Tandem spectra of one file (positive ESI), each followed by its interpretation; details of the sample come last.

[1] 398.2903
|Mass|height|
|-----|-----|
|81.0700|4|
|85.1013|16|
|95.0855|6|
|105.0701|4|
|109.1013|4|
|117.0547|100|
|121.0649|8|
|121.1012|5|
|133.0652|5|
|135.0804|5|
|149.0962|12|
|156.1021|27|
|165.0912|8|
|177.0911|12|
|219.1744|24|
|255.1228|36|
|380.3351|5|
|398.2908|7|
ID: Ion formula C22H40NO5+; adduct and structure open. It comes off at 11.0 min.
Peaks:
- 398.2908 = C22H40NO5+ (precursor)
- 255.1228 = C13H19O5+
- 219.1744 = C15H23O+
- 177.0911 = C11H13O2+
- 165.0912 = C10H13O2+
- 156.1021 = C8H14NO2+
- 149.0962 = C10H13O+
- 135.0804 = C9H11O+
- 133.0652 = C9H9O+
- 121.1012 = C9H13+
- 121.0649 = C8H9O+
- 117.0547 = C5H9O3+
- 109.1013 = C8H13+
- 105.0701 = C8H9+
- 95.0855 = C7H11+
- 85.1013 = C6H13+
- 81.0700 = C6H9+

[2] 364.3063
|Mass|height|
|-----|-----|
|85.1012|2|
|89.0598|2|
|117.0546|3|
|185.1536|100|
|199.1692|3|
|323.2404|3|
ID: Ion C19H42NO5+, likely [M+NH4]+ of C19H38O5; structure open. Class: Fatty Acyls. It comes off at 11.0 min.
Ranked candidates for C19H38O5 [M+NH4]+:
- 2-[2-(2-butoxyethoxy)ethoxy]ethyl nonanoate, CCCCCCCCC(=O)OCCOCCOCCOCCCC 0.39
- other 0.61
Peaks:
- 185.1536 = C11H21O2+

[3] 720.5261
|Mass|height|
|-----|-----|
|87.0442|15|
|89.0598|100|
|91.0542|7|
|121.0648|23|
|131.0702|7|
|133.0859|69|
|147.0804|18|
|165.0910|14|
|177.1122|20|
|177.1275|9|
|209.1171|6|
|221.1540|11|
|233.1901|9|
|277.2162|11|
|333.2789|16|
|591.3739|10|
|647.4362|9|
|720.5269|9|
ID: Ion C38H74NO11+, likely [M+NH4]+ of C38H70O11; structure open. Class: Benzene and substituted derivatives. It comes off at 11.1 min.
Peaks:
- 720.5269 = C38H74NO11+ (precursor)
- 647.4362 = C34H63O11+
- 591.3739 = C30H55O11+
- 333.2789 = C22H37O2+
- 277.2162 = C18H29O2+
- 233.1901 = C16H25O+
- 221.1540 = C14H21O2+
- 209.1171 = C12H17O3+
- 177.1275 = C12H17O+
- 165.0910 = C10H13O2+
- 147.0804 = C10H11O+
- 131.0702 = C6H11O3+
- 121.0648 = C8H9O+
- 91.0542 = C7H7+
- 87.0442 = C4H7O2+

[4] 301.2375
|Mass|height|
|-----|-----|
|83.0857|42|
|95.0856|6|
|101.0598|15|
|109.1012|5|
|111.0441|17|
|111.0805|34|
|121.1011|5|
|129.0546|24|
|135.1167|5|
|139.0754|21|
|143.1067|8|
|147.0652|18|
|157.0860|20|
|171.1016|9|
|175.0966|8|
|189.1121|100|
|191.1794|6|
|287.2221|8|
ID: Ion C17H33O4+, likely [M+H]+ of C17H32O4; structure open. Class: Fatty Acyls. It comes off at 11.0 min.
Peaks:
- 287.2221 = C16H31O4+
- 191.1794 = C14H23+
- 189.1121 = C9H17O4+
- 175.0966 = C8H15O4+
- 171.1016 = C9H15O3+
- 157.0860 = C8H13O3+
- 147.0652 = C6H11O4+
- 143.1067 = C8H15O2+
- 139.0754 = C8H11O2+
- 135.1167 = C10H15+
- 129.0546 = C6H9O3+
- 121.1011 = C9H13+
- 111.0805 = C7H11O+
- 111.0441 = C6H7O2+
- 109.1012 = C8H13+
- 101.0598 = C5H9O2+
- 95.0856 = C7H11+
- 83.0857 = C6H11+

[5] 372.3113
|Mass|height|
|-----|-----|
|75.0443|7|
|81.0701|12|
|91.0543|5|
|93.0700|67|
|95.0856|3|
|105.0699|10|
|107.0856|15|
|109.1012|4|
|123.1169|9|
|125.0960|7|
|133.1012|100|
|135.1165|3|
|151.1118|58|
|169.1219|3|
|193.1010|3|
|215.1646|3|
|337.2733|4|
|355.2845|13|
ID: Ion formula C21H42NO4+; adduct and structure open. It comes off at 11.1 min.
Peaks:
- 355.2845 = C21H39O4+
- 151.1118 = C10H15O+
- 133.1012 = C10H13+
- 125.0960 = C8H13O+
- 123.1169 = C9H15+
- 109.1012 = C8H13+
- 107.0856 = C8H11+
- 105.0699 = C8H9+
- 93.0700 = C7H9+
- 91.0543 = C7H7+
- 81.0701 = C6H9+
- 75.0443 = C3H7O2+

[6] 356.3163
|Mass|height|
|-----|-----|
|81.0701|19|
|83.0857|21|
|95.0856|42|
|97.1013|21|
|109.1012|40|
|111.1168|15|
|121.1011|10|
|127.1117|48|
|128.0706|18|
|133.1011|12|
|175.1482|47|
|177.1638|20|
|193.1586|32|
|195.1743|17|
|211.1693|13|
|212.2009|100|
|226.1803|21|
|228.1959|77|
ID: Ion formula C21H42NO3+; adduct and structure open. It comes off at 11.1 min.
Peaks:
- 228.1959 = C13H26NO2+
- 226.1803 = C13H24NO2+
- 212.2009 = C13H26NO+
- 211.1693 = C13H23O2+
- 195.1743 = C13H23O+
- 193.1586 = C13H21O+
- 177.1638 = C13H21+
- 175.1482 = C13H19+
- 133.1011 = C10H13+
- 128.0706 = C6H10NO2+
- 127.1117 = C8H15O+
- 121.1011 = C9H13+
- 111.1168 = C8H15+
- 109.1012 = C8H13+
- 97.1013 = C7H13+
- 95.0856 = C7H11+
- 83.0857 = C6H11+
- 81.0701 = C6H9+

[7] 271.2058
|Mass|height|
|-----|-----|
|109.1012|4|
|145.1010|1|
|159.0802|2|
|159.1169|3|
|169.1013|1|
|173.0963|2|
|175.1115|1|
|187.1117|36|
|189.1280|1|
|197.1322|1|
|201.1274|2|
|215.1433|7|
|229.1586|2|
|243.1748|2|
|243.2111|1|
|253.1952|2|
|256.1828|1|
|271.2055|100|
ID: Ion formula C19H27O+; adduct and structure open. It comes off at 11.0 min.
Peaks:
- 271.2055 = C19H27O+ (precursor)
- 253.1952 = C19H25+
- 243.1748 = C17H23O+
- 229.1586 = C16H21O+
- 215.1433 = C15H19O+
- 201.1274 = C14H17O+
- 187.1117 = C13H15O+
- 173.0963 = C12H13O+
- 159.1169 = C12H15+
- 159.0802 = C11H11O+
- 109.1012 = C8H13+

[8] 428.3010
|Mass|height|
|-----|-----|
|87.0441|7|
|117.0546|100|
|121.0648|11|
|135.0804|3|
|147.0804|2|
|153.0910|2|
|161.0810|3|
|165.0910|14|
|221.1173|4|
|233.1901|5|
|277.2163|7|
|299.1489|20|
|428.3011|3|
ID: Ion formula C23H42NO6+; adduct and structure open. Class: Benzene and substituted derivatives. It comes off at 10.8 min.
Peaks:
- 428.3011 = C23H42NO6+ (precursor)
- 299.1489 = C15H23O6+
- 277.2163 = C18H29O2+
- 233.1901 = C16H25O+
- 165.0910 = C10H13O2+
- 121.0648 = C8H9O+
- 117.0546 = C5H9O3+
- 87.0441 = C4H7O2+

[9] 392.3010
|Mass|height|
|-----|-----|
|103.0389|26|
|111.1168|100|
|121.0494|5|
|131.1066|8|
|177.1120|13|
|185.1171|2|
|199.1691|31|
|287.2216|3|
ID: Ion C20H42NO6+, likely [M+NH4]+ of C20H38O6; structure open. It comes off at 10.9 min.
Peaks:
- 199.1691 = C12H23O2+
- 177.1120 = C8H17O4+
- 131.1066 = C7H15O2+
- 121.0494 = C4H9O4+
- 111.1168 = C8H15+
- 103.0389 = C4H7O3+

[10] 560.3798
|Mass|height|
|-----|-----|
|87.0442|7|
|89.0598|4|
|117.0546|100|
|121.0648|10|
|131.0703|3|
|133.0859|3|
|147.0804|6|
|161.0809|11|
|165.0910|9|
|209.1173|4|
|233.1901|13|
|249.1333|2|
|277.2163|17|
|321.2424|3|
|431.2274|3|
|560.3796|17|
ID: Ion C29H54NO9+, likely [M+NH4]+ of C29H50O9; structure open. Class: Benzene and substituted derivatives. It comes off at 10.7 min.
Ranked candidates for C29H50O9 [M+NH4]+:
- COC(=O)COCCOCCOCCOCCOCCOCCOc1ccc(C(C)(C)CC(C)(C)C)cc1 (in silico) 0.22
- CCCCCCCCc1ccc(OCCOCCOCCOCCOCCOCCOCC(=O)OC)cc1 0.04
- other 0.74
Peaks:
- 560.3796 = C29H54NO9+ (precursor)
- 277.2163 = C18H29O2+
- 233.1901 = C16H25O+
- 165.0910 = C10H13O2+
- 161.0809 = C7H13O4+
- 147.0804 = C10H11O+
- 121.0648 = C8H9O+
- 117.0546 = C5H9O3+
- 89.0598 = C4H9O2+
- 87.0442 = C4H7O2+

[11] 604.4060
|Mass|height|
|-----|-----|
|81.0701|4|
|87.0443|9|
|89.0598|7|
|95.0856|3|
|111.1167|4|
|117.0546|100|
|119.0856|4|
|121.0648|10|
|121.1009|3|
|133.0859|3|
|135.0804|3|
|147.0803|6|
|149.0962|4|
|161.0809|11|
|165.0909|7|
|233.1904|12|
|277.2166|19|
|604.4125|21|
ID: Ion C31H58NO10+, likely [M+NH4]+ of C31H54O10; structure open. It comes off at 10.7 min.
Ranked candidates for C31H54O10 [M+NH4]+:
- COC(=O)COCCOCCOCCOCCOCCOCCOCCOc1ccc(C(C)(C)CC(C)(C)C)cc1 (in silico) 0.17
- CCCCCCCCc1ccc(OCCOCCOCCOCCOCCOCCOCCOCC(=O)OC)cc1 0.10
- other 0.73
Peaks:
- 604.4125 = C31H58NO10+ (precursor)
- 277.2166 = C18H29O2+
- 233.1904 = C16H25O+
- 165.0909 = C10H13O2+
- 161.0809 = C7H13O4+
- 147.0803 = C10H11O+
- 121.0648 = C8H9O+
- 117.0546 = C5H9O3+
- 89.0598 = C4H9O2+
- 87.0443 = C4H7O2+

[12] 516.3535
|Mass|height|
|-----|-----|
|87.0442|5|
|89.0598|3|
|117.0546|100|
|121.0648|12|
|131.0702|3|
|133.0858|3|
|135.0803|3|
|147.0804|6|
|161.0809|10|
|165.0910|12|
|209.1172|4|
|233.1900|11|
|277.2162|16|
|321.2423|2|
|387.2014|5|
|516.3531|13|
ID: Ion C27H50NO8+, likely [M+NH4]+ of C27H46O8; structure open. Class: Benzene and substituted derivatives. It comes off at 10.7 min.
Ranked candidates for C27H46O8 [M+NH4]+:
- COC(=O)COCCOCCOCCOCCOCCOc1ccc(C(C)(C)CC(C)(C)C)cc1 (in silico) 0.23
- other 0.77
Peaks:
- 516.3531 = C27H50NO8+ (precursor)
- 387.2014 = C19H31O8+
- 277.2162 = C18H29O2+
- 233.1900 = C16H25O+
- 209.1172 = C12H17O3+
- 165.0910 = C10H13O2+
- 161.0809 = C7H13O4+
- 147.0804 = C10H11O+
- 121.0648 = C8H9O+
- 117.0546 = C5H9O3+
- 87.0442 = C4H7O2+

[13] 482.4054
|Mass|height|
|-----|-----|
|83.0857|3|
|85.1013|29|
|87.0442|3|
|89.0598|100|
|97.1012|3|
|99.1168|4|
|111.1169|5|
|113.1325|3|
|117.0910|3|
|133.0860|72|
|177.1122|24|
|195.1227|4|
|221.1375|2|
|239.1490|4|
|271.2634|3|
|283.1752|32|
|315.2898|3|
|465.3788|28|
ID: Ion C25H56NO7+, likely [M+NH4]+ of C25H52O7; structure open. Class: Organooxygen compounds. It comes off at 10.9 min.
Ranked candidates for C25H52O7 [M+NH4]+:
- CCCCCCCCCCCCCOCCOCCOCCOCCOCCOCCO 0.30
- CC(C)CCCCCCCCCCOCCOCCOCCOCCOCCOCCO 0.09
- other 0.61
Peaks:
- 465.3788 = C25H53O7+
- 283.1752 = C12H27O7+
- 239.1490 = C10H23O6+
- 195.1227 = C8H19O5+
- 111.1169 = C8H15+
- 85.1013 = C6H13+

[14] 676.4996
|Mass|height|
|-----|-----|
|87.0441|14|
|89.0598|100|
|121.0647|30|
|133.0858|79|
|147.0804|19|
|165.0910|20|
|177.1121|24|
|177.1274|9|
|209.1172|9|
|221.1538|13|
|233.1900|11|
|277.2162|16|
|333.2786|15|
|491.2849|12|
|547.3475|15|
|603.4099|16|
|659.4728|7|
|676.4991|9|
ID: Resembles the [M+NH4]+ spectrum of Nonoxynol-9 (CCCCCCCCCc1ccc(OCCOCCOCCOCCOCCOCCOCCOCCOCCO)cc1, m/z 634.4525); the precursor differs by +C3H6. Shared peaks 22, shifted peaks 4. That gives C36H66O10 ([M+NH4]+). Treat the relationship as a lead only. It comes off at 11.1 min.
Peaks:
- 676.4991 = C36H70NO10+ (precursor)
- 659.4728 = C36H67O10+
- 491.2849 = C24H43O10+
- 333.2786 = C22H37O2+
- 209.1172 = C12H17O3+
- 177.1274 = C12H17O+
- 165.0910 = C10H13O2+
- 147.0804 = C10H11O+
- 121.0647 = C8H9O+
- 87.0441 = C4H7O2+

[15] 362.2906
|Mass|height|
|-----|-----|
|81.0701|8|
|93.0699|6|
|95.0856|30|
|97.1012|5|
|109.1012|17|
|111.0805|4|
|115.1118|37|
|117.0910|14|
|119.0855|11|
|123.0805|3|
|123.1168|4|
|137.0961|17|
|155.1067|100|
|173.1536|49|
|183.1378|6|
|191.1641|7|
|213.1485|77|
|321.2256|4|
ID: Ion C19H40NO5+, likely [M+NH4]+ of C19H36O5; structure open. It comes off at 10.8 min.
Peaks:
- 191.1641 = C10H23O3+
- 183.1378 = C11H19O2+
- 173.1536 = C10H21O2+
- 155.1067 = C9H15O2+
- 137.0961 = C9H13O+
- 123.1168 = C9H15+
- 119.0855 = C9H11+
- 117.0910 = C6H13O2+
- 115.1118 = C7H15O+
- 109.1012 = C8H13+
- 97.1012 = C7H13+
- 95.0856 = C7H11+
- 93.0699 = C7H9+
- 81.0701 = C6H9+

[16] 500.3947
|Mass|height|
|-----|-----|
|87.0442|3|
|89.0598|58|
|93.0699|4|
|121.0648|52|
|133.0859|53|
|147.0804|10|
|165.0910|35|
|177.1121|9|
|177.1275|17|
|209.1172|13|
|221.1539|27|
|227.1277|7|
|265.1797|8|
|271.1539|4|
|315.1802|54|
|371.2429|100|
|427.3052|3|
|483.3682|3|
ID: Ion formula C28H54NO6+; adduct and structure open. Class: Benzene and substituted derivatives. It comes off at 11.1 min.
Peaks:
- 371.2429 = C20H35O6+
- 315.1802 = C16H27O6+
- 265.1797 = C16H25O3+
- 227.1277 = C12H19O4+
- 221.1539 = C14H21O2+
- 209.1172 = C12H17O3+
- 177.1275 = C12H17O+
- 165.0910 = C10H13O2+
- 147.0804 = C10H11O+
- 121.0648 = C8H9O+
- 93.0699 = C7H9+

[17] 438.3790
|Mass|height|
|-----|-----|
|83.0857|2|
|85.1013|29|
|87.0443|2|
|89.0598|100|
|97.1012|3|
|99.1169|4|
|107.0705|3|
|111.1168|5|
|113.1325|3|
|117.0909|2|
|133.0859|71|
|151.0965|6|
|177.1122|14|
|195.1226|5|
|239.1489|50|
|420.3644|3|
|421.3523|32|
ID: Ion C23H52NO6+, likely [M+NH4]+ of C23H48O6; structure open. Class: Organooxygen compounds. It comes off at 10.9 min.
Ranked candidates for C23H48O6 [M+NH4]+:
- 2-[2-[2-[2-(2-tridecoxyethoxy)ethoxy]ethoxy]ethoxy]ethanol, CCCCCCCCCCCCCOCCOCCOCCOCCOCCO 0.30
- other 0.70
Peaks:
- 421.3523 = C23H49O6+
- 239.1489 = C10H23O6+
- 195.1226 = C8H19O5+
- 151.0965 = C6H15O4+
- 111.1168 = C8H15+
- 99.1169 = C7H15+
- 85.1013 = C6H13+

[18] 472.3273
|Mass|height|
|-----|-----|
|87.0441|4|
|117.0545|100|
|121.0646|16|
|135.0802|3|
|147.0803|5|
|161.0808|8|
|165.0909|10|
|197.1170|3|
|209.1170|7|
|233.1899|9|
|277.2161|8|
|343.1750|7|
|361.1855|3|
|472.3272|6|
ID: Ion C25H46NO7+, likely [M+NH4]+ of C25H42O7; structure open. Class: Benzene and substituted derivatives. It comes off at 10.8 min.
Ranked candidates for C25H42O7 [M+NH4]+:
- COC(=O)COCCOCCOCCOCCOc1ccc(C(C)(C)CC(C)(C)C)cc1 (in silico) 0.21
- CCCCCCCCc1ccc(OCCOCCOCCOCCOCC(=O)OC)cc1 0.04
- other 0.75
Peaks:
- 472.3272 = C25H46NO7+ (precursor)
- 343.1750 = C17H27O7+
- 277.2161 = C18H29O2+
- 233.1899 = C16H25O+
- 209.1170 = C12H17O3+
- 165.0909 = C10H13O2+
- 161.0808 = C7H13O4+
- 147.0803 = C10H11O+
- 121.0646 = C8H9O+
- 117.0545 = C5H9O3+

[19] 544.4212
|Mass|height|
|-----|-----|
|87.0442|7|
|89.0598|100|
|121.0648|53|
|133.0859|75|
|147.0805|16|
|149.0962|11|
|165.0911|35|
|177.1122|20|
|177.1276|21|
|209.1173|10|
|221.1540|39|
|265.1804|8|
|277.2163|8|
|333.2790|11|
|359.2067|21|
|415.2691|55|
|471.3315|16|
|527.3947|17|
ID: Ion C30H58NO7+, likely [M+NH4]+ of C30H54O7; structure open. Class: Benzene and substituted derivatives. It comes off at 11.1 min.
Peaks:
- 527.3947 = C30H55O7+
- 471.3315 = C26H47O7+
- 415.2691 = C22H39O7+
- 359.2067 = C18H31O7+
- 277.2163 = C18H29O2+
- 265.1804 = C16H25O3+
- 221.1540 = C14H21O2+
- 209.1173 = C12H17O3+
- 177.1276 = C12H17O+
- 165.0911 = C10H13O2+
- 149.0962 = C10H13O+
- 147.0805 = C10H11O+
- 121.0648 = C8H9O+
- 87.0442 = C4H7O2+

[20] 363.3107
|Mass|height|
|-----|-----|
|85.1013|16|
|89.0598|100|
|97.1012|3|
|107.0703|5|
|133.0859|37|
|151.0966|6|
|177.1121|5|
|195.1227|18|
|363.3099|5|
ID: Ion formula C20H43O5+; adduct and structure open. Class: Organooxygen compounds. It comes off at 10.9 min.
Peaks:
- 363.3099 = C20H43O5+ (precursor)
- 195.1227 = C8H19O5+
- 151.0966 = C6H15O4+
- 107.0703 = C4H11O3+
- 85.1013 = C6H13+

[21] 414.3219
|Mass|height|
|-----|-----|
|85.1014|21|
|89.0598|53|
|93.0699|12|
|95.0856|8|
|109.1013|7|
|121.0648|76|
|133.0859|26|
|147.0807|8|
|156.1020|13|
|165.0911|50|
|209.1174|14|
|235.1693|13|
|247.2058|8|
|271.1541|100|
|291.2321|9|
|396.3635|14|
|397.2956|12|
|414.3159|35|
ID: Ion formula C23H44NO5+; adduct and structure open. It comes off at 10.8 min.
Peaks:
- 397.2956 = C23H41O5+
- 271.1541 = C14H23O5+
- 209.1174 = C12H17O3+
- 165.0911 = C10H13O2+
- 156.1020 = C8H14NO2+
- 147.0807 = C10H11O+
- 121.0648 = C8H9O+
- 109.1013 = C8H13+
- 95.0856 = C7H11+
- 93.0699 = C7H9+
- 85.1014 = C6H13+

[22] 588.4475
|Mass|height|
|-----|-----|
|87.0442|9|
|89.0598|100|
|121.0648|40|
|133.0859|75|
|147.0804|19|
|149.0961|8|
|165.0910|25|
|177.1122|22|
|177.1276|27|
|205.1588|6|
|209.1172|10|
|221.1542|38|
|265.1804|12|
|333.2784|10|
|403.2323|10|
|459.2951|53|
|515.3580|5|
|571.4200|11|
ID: Ion C32H62NO8+, likely [M+NH4]+ of C32H58O8; structure open. Class: Benzene and substituted derivatives. It comes off at 11.1 min.
Peaks:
- 571.4200 = C32H59O8+
- 515.3580 = C28H51O8+
- 459.2951 = C24H43O8+
- 403.2323 = C20H35O8+
- 265.1804 = C16H25O3+
- 221.1542 = C14H21O2+
- 209.1172 = C12H17O3+
- 205.1588 = C14H21O+
- 177.1276 = C12H17O+
- 165.0910 = C10H13O2+
- 149.0961 = C10H13O+
- 147.0804 = C10H11O+
- 121.0648 = C8H9O+
- 87.0442 = C4H7O2+

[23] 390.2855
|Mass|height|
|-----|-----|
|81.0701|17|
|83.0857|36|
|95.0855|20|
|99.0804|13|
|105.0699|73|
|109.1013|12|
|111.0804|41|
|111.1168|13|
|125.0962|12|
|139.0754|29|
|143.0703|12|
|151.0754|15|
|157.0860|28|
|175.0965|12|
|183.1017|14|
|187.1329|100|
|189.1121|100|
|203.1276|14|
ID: Ion formula C20H40NO6+; adduct and structure open. It comes off at 10.8 min.
Peaks:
- 203.1276 = C10H19O4+
- 189.1121 = C9H17O4+
- 187.1329 = C10H19O3+
- 183.1017 = C10H15O3+
- 175.0965 = C8H15O4+
- 157.0860 = C8H13O3+
- 151.0754 = C9H11O2+
- 143.0703 = C7H11O3+
- 139.0754 = C8H11O2+
- 125.0962 = C8H13O+
- 111.1168 = C8H15+
- 111.0804 = C7H11O+
- 109.1013 = C8H13+
- 105.0699 = C8H9+
- 99.0804 = C6H11O+
- 95.0855 = C7H11+
- 83.0857 = C6H11+
- 81.0701 = C6H9+

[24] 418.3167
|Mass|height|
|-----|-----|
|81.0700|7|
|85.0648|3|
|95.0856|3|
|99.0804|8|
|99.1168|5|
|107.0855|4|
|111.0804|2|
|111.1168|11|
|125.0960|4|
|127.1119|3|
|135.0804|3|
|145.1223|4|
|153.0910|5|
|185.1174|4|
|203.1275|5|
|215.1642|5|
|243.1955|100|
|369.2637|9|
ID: Ion formula C22H44NO6+; adduct and structure open. It comes off at 11.1 min.
Peaks:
- 369.2637 = C21H37O5+
- 243.1955 = C14H27O3+
- 215.1642 = C12H23O3+
- 203.1275 = C10H19O4+
- 153.0910 = C9H13O2+
- 145.1223 = C8H17O2+
- 111.1168 = C8H15+
- 99.1168 = C7H15+
- 99.0804 = C6H11O+
- 81.0700 = C6H9+

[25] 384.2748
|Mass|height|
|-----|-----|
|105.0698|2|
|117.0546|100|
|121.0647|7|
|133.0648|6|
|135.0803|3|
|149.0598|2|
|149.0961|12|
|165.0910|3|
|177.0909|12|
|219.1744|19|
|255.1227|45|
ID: Ion formula C21H38NO5+; adduct and structure open. Class: Benzene and substituted derivatives. It comes off at 10.8 min.
Peaks:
- 255.1227 = C13H19O5+
- 219.1744 = C15H23O+
- 177.0909 = C11H13O2+
- 149.0961 = C10H13O+
- 133.0648 = C9H9O+
- 121.0647 = C8H9O+
- 117.0546 = C5H9O3+

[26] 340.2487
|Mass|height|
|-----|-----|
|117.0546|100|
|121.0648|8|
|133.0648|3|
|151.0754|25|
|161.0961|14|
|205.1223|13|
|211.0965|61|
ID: Ion formula C19H34NO4+; adduct and structure open. Class: Benzene and substituted derivatives. It comes off at 10.8 min.
Peaks:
- 211.0965 = C11H15O4+
- 161.0961 = C11H13O+
- 151.0754 = C9H11O2+
- 121.0648 = C8H9O+
- 117.0546 = C5H9O3+

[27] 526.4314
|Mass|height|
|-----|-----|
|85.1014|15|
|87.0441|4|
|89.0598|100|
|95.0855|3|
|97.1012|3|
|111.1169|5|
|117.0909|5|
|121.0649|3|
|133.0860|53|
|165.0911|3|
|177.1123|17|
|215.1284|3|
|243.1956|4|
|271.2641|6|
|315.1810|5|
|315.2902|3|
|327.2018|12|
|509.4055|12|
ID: Ion C27H60NO8+, likely [M+NH4]+ of C27H56O8; structure open. Class: Organooxygen compounds. It comes off at 11.1 min.
Ranked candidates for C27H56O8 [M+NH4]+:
- CCCCCCCCCCCCCOCCOCCOCCOCCOCCOCCOCCO 0.19
- CCCCCCCCCCCC(C)OCCOCCOCCOCCOCCOCCOCCO (in silico) 0.10
- other 0.71
Peaks:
- 509.4055 = C27H57O8+
- 327.2018 = C14H31O8+
- 271.2641 = C17H35O2+
- 117.0909 = C6H13O2+
- 111.1169 = C8H15+
- 85.1014 = C6H13+

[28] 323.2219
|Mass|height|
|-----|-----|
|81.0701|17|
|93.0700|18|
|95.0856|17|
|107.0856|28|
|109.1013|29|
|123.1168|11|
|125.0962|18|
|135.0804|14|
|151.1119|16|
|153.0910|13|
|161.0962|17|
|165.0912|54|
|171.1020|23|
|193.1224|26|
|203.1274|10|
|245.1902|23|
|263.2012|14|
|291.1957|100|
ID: Ion formula C19H31O4+; adduct and structure open. It comes off at 10.8 min.
Peaks:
- 291.1957 = C18H27O3+
- 263.2012 = C17H27O2+
- 245.1902 = C17H25O+
- 203.1274 = C10H19O4+
- 193.1224 = C12H17O2+
- 171.1020 = C9H15O3+
- 165.0912 = C10H13O2+
- 161.0962 = C11H13O+
- 153.0910 = C9H13O2+
- 151.1119 = C10H15O+
- 135.0804 = C9H11O+
- 125.0962 = C8H13O+
- 123.1168 = C9H15+
- 109.1013 = C8H13+
- 107.0856 = C8H11+
- 95.0856 = C7H11+
- 93.0700 = C7H9+
- 81.0701 = C6H9+

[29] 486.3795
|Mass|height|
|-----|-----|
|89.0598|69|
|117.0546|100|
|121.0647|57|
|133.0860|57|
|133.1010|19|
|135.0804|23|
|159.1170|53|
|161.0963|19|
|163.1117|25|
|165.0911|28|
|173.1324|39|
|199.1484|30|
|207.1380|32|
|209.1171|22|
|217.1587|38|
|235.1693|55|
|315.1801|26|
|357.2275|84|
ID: Ion formula probably C27H52NO6+. It comes off at 11.0 min.
Peaks:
- 357.2275 = C19H33O6+
- 315.1801 = C16H27O6+
- 235.1693 = C15H23O2+
- 217.1587 = C15H21O+
- 209.1171 = C12H17O3+
- 207.1380 = C13H19O2+
- 199.1484 = C15H19+
- 173.1324 = C13H17+
- 165.0911 = C10H13O2+
- 163.1117 = C11H15O+
- 161.0963 = C11H13O+
- 159.1170 = C12H15+
- 135.0804 = C9H11O+
- 133.1010 = C10H13+
- 121.0647 = C8H9O+
- 117.0546 = C5H9O3+

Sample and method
Source given for the study: environmental samples
Acquired on: Q Exactive
Preparation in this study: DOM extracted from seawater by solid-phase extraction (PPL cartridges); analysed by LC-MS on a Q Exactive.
Setting: coral reef
Extract: solid-phase extraction (PPL)
Method: Q Exactive LC-MS
Material: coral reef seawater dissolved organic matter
Project: DOM - Curacao Coral Reef
